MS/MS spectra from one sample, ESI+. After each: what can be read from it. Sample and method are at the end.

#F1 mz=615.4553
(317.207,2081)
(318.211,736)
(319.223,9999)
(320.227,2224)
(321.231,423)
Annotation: Ion formula C36H64NaO6+; adduct and structure open. Confidence 0.90. Retention time: 7.0 min.
Peak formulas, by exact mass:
m/z 317.207 C18H30NaO3+

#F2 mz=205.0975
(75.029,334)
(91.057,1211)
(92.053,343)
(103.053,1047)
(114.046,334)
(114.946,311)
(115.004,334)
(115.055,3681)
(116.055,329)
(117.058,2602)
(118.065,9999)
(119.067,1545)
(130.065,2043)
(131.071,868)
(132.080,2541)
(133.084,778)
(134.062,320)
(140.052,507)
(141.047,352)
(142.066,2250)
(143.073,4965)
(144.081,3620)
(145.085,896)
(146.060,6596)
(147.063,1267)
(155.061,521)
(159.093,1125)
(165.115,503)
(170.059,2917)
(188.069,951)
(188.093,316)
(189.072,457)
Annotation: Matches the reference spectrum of Tryptophan. Formula C11H12N2O2, ion [M+H]+, structure NC(Cc1c[nH]c2ccccc12)C(=O)O. Compound class: Organoheterocyclic compounds > Indoles and derivatives. Retention time: 0.9 min.
Peak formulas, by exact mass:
m/z 115.055 C9H7+ (C2H6N2O2 lost)
m/z 118.065 C8H8N+ (*c1c[nH]c2ccccc12)
m/z 130.065 C9H8N+ indolylmethyl (quinolinium)
m/z 132.080 C9H10N+ (*Cc1c[nH]c2ccccc12)
m/z 142.066 C10H8N+ (CH5NO2 lost)
m/z 144.081 C10H10N+ (CH3NO2 lost)
m/z 146.060 C9H8NO+ (C2H5NO lost)
m/z 159.093 C10H11N2+ tryptophan immonium
m/z 170.059 C11H8NO+ (H2O + NH3 lost)
m/z 188.069 C11H10NO2+ (NH3 lost)

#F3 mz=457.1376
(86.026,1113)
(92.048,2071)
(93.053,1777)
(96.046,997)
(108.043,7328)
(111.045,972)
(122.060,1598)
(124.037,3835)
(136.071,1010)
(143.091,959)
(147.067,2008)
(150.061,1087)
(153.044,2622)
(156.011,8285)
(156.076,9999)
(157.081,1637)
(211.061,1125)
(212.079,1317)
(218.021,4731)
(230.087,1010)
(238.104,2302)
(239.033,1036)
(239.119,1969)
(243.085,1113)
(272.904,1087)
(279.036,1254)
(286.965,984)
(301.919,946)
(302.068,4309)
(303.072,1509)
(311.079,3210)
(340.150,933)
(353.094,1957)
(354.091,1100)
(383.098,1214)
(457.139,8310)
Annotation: Ion C18H25N4O8S+, likely [M+H]+ of C18H24N4O8S; structure open. Likely class: Benzene and substituted derivatives. Confidence 0.93. Retention time: 3.6 min.
Chance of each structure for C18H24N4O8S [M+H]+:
0.22 COc1cc(NS(=O)(=O)c2ccc(NC3OC(C)C(O)C(O)C3O)cc2)nc(OC)n1 (in silico)
0.78 something else
Peak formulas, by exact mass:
m/z 92.048 C6H6N+
m/z 108.043 C6H6NO+
m/z 111.045 C6H7O2+
m/z 122.060 C7H8NO+
m/z 136.071 C3H10N3O3+
m/z 143.091 C5H11N4O+
m/z 147.067 C7H7N4+
m/z 156.011 C6H6NO2S+
m/z 156.076 C6H10N3O2+
m/z 238.104 C7H16N3O6+
m/z 279.036 C10H7N4O6+
m/z 340.150 C15H22N3O6+
m/z 354.091 C14H16N3O8+
m/z 383.098 C15H19N4O6S+ (C3H6O2 lost)
m/z 457.139 C18H25N4O8S+ (precursor)

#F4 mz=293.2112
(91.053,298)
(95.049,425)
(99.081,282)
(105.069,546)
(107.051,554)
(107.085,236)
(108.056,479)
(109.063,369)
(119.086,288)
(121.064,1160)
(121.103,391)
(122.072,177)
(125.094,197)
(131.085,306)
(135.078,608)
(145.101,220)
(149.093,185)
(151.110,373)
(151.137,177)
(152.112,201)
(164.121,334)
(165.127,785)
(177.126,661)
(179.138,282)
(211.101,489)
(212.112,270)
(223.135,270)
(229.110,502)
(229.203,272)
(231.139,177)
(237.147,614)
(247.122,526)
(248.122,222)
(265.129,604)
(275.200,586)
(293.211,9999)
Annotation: Best ion formula, uncertain: C18H29O3+. Confidence 0.82. Retention time: 6.1 min.
Peak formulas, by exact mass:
m/z 91.053 C7H7+
m/z 95.049 C6H7O+
m/z 99.081 C6H11O+
m/z 105.069 C8H9+
m/z 107.085 C8H11+
m/z 109.063 C7H9O+
m/z 119.086 C9H11+
m/z 121.064 C8H9O+
m/z 121.103 C9H13+
m/z 131.085 C10H11+
m/z 145.101 C11H13+
m/z 151.110 C10H15O+
m/z 165.127 C11H17O+
m/z 177.126 C12H17O+
m/z 223.135 C13H19O3+ (C5H10 lost)
m/z 231.139 C15H19O2+ (C3H10O lost)
m/z 237.147 C14H21O3+ (C4H8 lost)
m/z 275.200 C18H27O2+ (H2O lost)
m/z 293.211 C18H29O3+ (precursor)

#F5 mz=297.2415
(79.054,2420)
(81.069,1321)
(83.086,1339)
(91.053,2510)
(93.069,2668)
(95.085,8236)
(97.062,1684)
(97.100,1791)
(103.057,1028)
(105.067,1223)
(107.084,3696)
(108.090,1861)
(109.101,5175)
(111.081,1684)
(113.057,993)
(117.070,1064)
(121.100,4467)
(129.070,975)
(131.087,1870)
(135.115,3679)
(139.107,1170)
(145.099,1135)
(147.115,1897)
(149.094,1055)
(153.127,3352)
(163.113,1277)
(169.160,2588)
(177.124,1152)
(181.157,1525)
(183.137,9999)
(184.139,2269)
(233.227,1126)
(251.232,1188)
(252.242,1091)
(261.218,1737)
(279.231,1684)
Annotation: Ion formula C18H33O3+; adduct and structure open. Confidence 1.00. Retention time: 7.1 min.
Peak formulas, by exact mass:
m/z 79.054 C6H7+
m/z 81.069 C6H9+
m/z 83.086 C6H11+
m/z 91.053 C7H7+
m/z 93.069 C7H9+
m/z 95.085 C7H11+
m/z 97.100 C7H13+
m/z 107.084 C8H11+
m/z 109.101 C8H13+
m/z 111.081 C7H11O+
m/z 117.070 C9H9+
m/z 121.100 C9H13+
m/z 129.070 C10H9+
m/z 131.087 C10H11+
m/z 135.115 C10H15+
m/z 145.099 C11H13+
m/z 147.115 C11H15+
m/z 153.127 C10H17O+
m/z 163.113 C11H15O+
m/z 169.160 C11H21O+
m/z 181.157 C12H21O+
m/z 183.137 C11H19O2+
m/z 233.227 C17H29+ (CH2O2 + H2O lost)
m/z 279.231 C18H31O2+ (H2O lost)

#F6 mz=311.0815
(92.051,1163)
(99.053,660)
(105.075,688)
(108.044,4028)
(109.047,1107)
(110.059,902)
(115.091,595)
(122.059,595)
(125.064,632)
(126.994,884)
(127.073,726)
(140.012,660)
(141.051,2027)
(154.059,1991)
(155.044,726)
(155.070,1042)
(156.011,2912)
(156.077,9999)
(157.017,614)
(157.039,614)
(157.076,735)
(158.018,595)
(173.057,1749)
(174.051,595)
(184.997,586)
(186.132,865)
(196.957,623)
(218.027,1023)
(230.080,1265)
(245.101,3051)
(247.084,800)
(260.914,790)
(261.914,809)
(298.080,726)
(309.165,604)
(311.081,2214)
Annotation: Ion formula C12H15N4O4S+; adduct and structure open. Likely class: Benzene and substituted derivatives. Confidence 1.00. Retention time: 3.9 min.
Peak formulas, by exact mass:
m/z 92.051 C6H6N+
m/z 108.044 C6H6NO+
m/z 126.994 C4H3N2OS+
m/z 155.044 C6H7N2O3+
m/z 155.070 C8H11O3+
m/z 156.011 C6H6NO2S+
m/z 156.077 C6H10N3O2+
m/z 157.076 C10H9N2+
m/z 173.057 C6H9N2O4+
m/z 174.051 C5H8N3O4+
m/z 218.027 C11H8NO2S+ (CH7N3O2 lost)
m/z 245.101 C12H13N4O2+ (H2O2S lost)
m/z 311.081 C12H15N4O4S+ (precursor)

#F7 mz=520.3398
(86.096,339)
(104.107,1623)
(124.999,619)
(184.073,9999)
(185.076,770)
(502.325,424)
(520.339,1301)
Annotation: Level 3: LPC 18:2 | C26H50NO7P | [M+H]+. The chain is known only by its carbons and double bonds. Retention time: 6.3 min.
Peak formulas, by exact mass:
m/z 104.107 C5H14NO+
m/z 124.999 C2H6O4P+
m/z 184.073 C5H15NO4P+
m/z 502.325 C26H49NO6P+ (H2O lost)
m/z 520.339 C26H51NO7P+ (precursor)

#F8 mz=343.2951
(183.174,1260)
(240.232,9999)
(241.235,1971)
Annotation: Ion formula C19H39N2O3+; adduct and structure open. Likely class: Carboxylic acids and derivatives. Confidence 1.00. Retention time: 5.2 min.
Peak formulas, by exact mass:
m/z 183.174 C12H23O+
m/z 240.232 C15H30NO+

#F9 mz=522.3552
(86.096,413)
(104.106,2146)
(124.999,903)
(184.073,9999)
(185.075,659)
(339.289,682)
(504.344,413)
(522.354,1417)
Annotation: Fragments are those of a lysophosphatidylcholine. Mass fits LPC 18:1, C26H52NO7P, as [M+H]+. Retention time: 6.7 min.
Peak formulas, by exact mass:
m/z 86.096 C5H12N+
m/z 104.106 C5H14NO+
m/z 124.999 C2H6O4P+
m/z 184.073 C5H15NO4P+
m/z 339.289 C21H39O3+
m/z 504.344 C26H51NO6P+ (H2O lost)
m/z 522.354 C26H53NO7P+ (precursor)

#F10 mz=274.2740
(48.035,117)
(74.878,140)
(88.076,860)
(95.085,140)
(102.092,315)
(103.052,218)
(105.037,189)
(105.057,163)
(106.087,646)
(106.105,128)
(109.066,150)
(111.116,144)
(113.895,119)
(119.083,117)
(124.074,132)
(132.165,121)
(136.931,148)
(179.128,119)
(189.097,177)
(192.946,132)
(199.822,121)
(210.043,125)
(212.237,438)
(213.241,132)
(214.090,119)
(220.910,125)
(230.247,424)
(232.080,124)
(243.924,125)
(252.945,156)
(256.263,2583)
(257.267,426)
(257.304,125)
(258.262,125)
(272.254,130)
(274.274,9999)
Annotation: Ion formula C16H36NO2+; adduct and structure open. Confidence 0.97. Retention time: 5.2 min.
Chance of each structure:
0.28 Palmitic acid, CCCCCCCCCCCCCCCC(=O)O as [M+NH4]+
0.12 Lauryldiethanolamine, CCCCCCCCCCCCN(CCO)CCO as [M+H]+
0.60 something else
Peak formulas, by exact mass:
m/z 88.076 C4H10NO+
m/z 95.085 C7H11+
m/z 102.092 C5H12NO+
m/z 106.087 C4H12NO2+
m/z 111.116 C8H15+
m/z 212.237 C14H30N+ (C2H6O2 lost)
m/z 230.247 C14H32NO+ (C2H4O lost)
m/z 256.263 C16H34NO+ (H2O lost)
m/z 274.274 C16H36NO2+ (precursor)

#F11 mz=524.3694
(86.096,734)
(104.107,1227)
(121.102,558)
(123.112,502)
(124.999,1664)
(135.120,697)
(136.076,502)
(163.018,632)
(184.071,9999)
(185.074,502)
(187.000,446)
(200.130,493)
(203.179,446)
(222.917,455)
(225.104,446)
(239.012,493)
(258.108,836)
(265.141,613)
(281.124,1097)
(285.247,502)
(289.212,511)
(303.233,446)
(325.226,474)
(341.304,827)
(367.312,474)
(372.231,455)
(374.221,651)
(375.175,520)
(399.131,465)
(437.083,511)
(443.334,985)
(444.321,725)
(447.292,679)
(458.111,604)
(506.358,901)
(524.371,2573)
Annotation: LPC 18:0, C26H54NO7P, [M+H]+; lysophosphatidylcholine by its class-specific fragments. Retention time: 7.2 min.
Peak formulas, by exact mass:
m/z 86.096 C5H12N+
m/z 104.107 C5H14NO+
m/z 121.102 C9H13+
m/z 124.999 C2H6O4P+
m/z 136.076 C8H10NO+
m/z 184.071 C5H15NO4P+
m/z 187.000 C3H8O7P+
m/z 203.179 C15H23+
m/z 258.108 C8H21NO6P+
m/z 265.141 C15H21O4+
m/z 341.304 C21H41O3+
m/z 444.321 C24H47NO4P+ (C2H8O3 lost)
m/z 447.292 C23H44O6P+ (C3H11NO lost)
m/z 506.358 C26H53NO6P+ (H2O lost)
m/z 524.371 C26H55NO7P+ (precursor)

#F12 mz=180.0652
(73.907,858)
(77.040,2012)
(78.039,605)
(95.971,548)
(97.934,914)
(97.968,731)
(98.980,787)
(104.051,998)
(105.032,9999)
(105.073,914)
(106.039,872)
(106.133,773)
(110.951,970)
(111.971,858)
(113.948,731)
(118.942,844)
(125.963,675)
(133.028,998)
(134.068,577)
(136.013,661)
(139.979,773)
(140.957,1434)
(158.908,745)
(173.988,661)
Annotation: Ion formula C9H10NO3+; adduct and structure open. Confidence 0.96. Retention time: 1.5 min.
Peak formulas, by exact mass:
m/z 104.051 C7H6N+ (C2H4O3 lost)
m/z 105.032 C7H5O+ (C2H5NO2 lost)
m/z 133.028 C8H5O2+ (CH5NO lost)

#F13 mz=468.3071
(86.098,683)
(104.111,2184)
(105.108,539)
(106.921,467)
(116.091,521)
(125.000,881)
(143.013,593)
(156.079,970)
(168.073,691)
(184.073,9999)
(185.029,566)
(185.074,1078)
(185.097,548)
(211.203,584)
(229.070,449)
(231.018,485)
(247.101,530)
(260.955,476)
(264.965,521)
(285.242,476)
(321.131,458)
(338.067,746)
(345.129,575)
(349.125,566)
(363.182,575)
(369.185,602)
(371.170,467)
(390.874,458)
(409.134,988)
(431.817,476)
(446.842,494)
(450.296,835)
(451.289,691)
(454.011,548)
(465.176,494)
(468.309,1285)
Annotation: Ion formula C22H47NO7P+; adduct and structure open. Likely class: Glycerophospholipids. Confidence 0.99. Retention time: 5.9 min.
Peak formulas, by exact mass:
m/z 125.000 C2H6O4P+
m/z 184.073 C5H15NO4P+
m/z 185.097 C13H13O+
m/z 285.242 C17H33O3+
m/z 450.296 C22H45NO6P+ (H2O lost)
m/z 468.309 C22H47NO7P+ (precursor)

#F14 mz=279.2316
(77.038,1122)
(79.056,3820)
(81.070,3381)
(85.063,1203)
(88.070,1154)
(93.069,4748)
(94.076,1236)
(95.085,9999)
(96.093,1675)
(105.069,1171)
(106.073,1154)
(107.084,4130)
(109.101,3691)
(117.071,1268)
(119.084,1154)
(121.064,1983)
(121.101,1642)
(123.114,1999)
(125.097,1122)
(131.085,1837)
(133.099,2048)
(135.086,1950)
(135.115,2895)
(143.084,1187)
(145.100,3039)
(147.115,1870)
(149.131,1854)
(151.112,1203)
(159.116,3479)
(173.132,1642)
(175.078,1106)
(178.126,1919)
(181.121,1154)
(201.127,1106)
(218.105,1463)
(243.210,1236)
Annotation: Ion formula C18H31O2+; adduct and structure open. Confidence 0.98. Retention time: 6.6 min.
Peak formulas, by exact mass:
m/z 77.038 C6H5+
m/z 79.056 C6H7+
m/z 81.070 C6H9+
m/z 93.069 C7H9+
m/z 95.085 C7H11+
m/z 105.069 C8H9+
m/z 107.084 C8H11+
m/z 109.101 C8H13+
m/z 117.071 C9H9+
m/z 119.084 C9H11+
m/z 121.064 C8H9O+
m/z 121.101 C9H13+
m/z 125.097 C8H13O+
m/z 131.085 C10H11+
m/z 135.115 C10H15+
m/z 143.084 C11H11+
m/z 145.100 C11H13+
m/z 147.115 C11H15+
m/z 149.131 C11H17+
m/z 151.112 C10H15O+
m/z 181.121 C11H17O2+ (C7H14 lost)
m/z 243.210 C18H27+ (2 H2O lost)

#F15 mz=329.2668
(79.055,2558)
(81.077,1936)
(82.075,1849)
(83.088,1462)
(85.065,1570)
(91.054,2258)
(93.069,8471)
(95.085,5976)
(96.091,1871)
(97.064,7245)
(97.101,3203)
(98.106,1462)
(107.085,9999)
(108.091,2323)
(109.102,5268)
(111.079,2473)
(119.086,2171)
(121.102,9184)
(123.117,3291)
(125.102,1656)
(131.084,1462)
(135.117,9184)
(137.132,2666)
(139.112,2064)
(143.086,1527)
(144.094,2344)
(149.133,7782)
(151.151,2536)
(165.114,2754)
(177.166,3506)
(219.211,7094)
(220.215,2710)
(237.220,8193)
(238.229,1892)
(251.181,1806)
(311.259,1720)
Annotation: Ion C19H37O4+, likely [M+H]+ of C19H36O4; structure open. Likely class: Glycerolipids. Confidence 0.96. Retention time: 7.4 min.
Peak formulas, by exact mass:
m/z 79.055 C6H7+
m/z 85.065 C5H9O+
m/z 91.054 C7H7+
m/z 93.069 C7H9+
m/z 95.085 C7H11+
m/z 97.064 C6H9O+
m/z 97.101 C7H13+
m/z 107.085 C8H11+
m/z 109.102 C8H13+
m/z 111.079 C7H11O+
m/z 119.086 C9H11+
m/z 121.102 C9H13+
m/z 123.117 C9H15+
m/z 131.084 C10H11+
m/z 135.117 C10H15+
m/z 137.132 C10H17+
m/z 139.112 C9H15O+
m/z 143.086 C11H11+
m/z 149.133 C11H17+
m/z 165.114 C7H17O4+
m/z 219.211 C16H27+
m/z 237.220 C16H29O+ (C3H8O3 lost)
m/z 311.259 C19H35O3+ (H2O lost)

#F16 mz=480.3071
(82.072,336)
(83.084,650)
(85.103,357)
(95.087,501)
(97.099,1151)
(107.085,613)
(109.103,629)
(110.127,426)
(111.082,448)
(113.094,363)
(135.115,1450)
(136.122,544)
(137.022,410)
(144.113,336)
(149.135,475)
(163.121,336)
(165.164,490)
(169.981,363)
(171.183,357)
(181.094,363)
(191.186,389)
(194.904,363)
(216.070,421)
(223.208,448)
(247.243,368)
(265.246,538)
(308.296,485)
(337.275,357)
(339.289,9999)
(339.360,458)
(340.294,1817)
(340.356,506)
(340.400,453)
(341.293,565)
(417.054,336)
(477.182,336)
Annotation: Fragments are those of a lysophosphatidylethanolamine. Mass fits LPE 18:1, C23H46NO7P, as [M+H]+. Retention time: 6.5 min.
Peak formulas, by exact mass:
m/z 83.084 C6H11+
m/z 95.087 C7H11+
m/z 97.099 C7H13+
m/z 107.085 C8H11+
m/z 111.082 C7H11O+
m/z 135.115 C10H15+
m/z 137.022 C7H5O3+
m/z 165.164 C12H21+
m/z 308.296 C20H38NO+
m/z 339.289 C21H39O3+
m/z 340.356 C22H46NO+

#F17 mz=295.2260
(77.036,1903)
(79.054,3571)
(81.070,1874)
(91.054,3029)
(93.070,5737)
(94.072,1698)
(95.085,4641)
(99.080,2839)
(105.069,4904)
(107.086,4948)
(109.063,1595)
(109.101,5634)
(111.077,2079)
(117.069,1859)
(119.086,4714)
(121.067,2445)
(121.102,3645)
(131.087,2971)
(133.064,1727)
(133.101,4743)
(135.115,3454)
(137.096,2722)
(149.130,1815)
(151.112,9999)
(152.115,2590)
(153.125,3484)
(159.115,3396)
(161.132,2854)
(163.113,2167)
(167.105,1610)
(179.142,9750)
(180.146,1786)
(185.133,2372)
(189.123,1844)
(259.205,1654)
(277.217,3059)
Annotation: Ion formula C18H31O3+; adduct and structure open. Confidence 1.00. Retention time: 6.7 min.
Peak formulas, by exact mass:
m/z 79.054 C6H7+
m/z 81.070 C6H9+
m/z 91.054 C7H7+
m/z 93.070 C7H9+
m/z 95.085 C7H11+
m/z 99.080 C6H11O+
m/z 105.069 C8H9+
m/z 107.086 C8H11+
m/z 109.063 C7H9O+
m/z 109.101 C8H13+
m/z 117.069 C9H9+
m/z 119.086 C9H11+
m/z 121.102 C9H13+
m/z 131.087 C10H11+
m/z 133.064 C9H9O+
m/z 133.101 C10H13+
m/z 135.115 C10H15+
m/z 137.096 C9H13O+
m/z 151.112 C10H15O+
m/z 159.115 C12H15+
m/z 161.132 C12H17+
m/z 163.113 C11H15O+
m/z 167.105 C10H15O2+
m/z 179.142 C12H19O+
m/z 259.205 C18H27O+ (2 H2O lost)
m/z 277.217 C18H29O2+ (H2O lost)

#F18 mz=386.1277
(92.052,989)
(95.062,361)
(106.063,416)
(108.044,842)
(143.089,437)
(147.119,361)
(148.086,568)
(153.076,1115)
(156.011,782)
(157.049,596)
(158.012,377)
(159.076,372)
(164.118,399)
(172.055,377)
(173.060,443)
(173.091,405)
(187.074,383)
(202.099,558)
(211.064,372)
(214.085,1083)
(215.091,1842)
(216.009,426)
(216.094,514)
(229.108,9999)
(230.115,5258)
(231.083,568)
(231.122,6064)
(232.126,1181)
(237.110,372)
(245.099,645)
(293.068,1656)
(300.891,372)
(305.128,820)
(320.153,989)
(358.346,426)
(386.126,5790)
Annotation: Ion C18H20N5O3S+, likely [M+H]+ of C18H19N5O3S; structure open. Likely class: Benzene and substituted derivatives. Confidence 0.94. Retention time: 5.4 min.
Chance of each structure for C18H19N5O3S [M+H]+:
0.11 Nc1ccc(S(=O)(=O)Nc2nc3ccccc3nc2N2CCOCC2)cc1
0.89 something else
Peak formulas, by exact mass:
m/z 92.052 C3H10NS+
m/z 108.044 C6H6NO+
m/z 143.089 C8H15S+
m/z 148.086 C8H10N3+
m/z 153.076 C6H9N4O+
m/z 156.011 C6H6NO2S+
m/z 173.060 C11H9O2+
m/z 214.085 C13H12NO2+
m/z 229.108 C12H13N4O+
m/z 231.083 C14H15OS+
m/z 245.099 C15H17OS+
m/z 320.153 C18H18N5O+ (H2O2S lost)
m/z 386.126 C18H20N5O3S+ (precursor)

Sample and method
Source: Homo sapiens
Acquired on: maXis
Extract: 50% ethanol
Method: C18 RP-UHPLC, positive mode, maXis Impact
Material: breast milk
Title: Breast Milk metabolomics - Solvent Screen - take 2
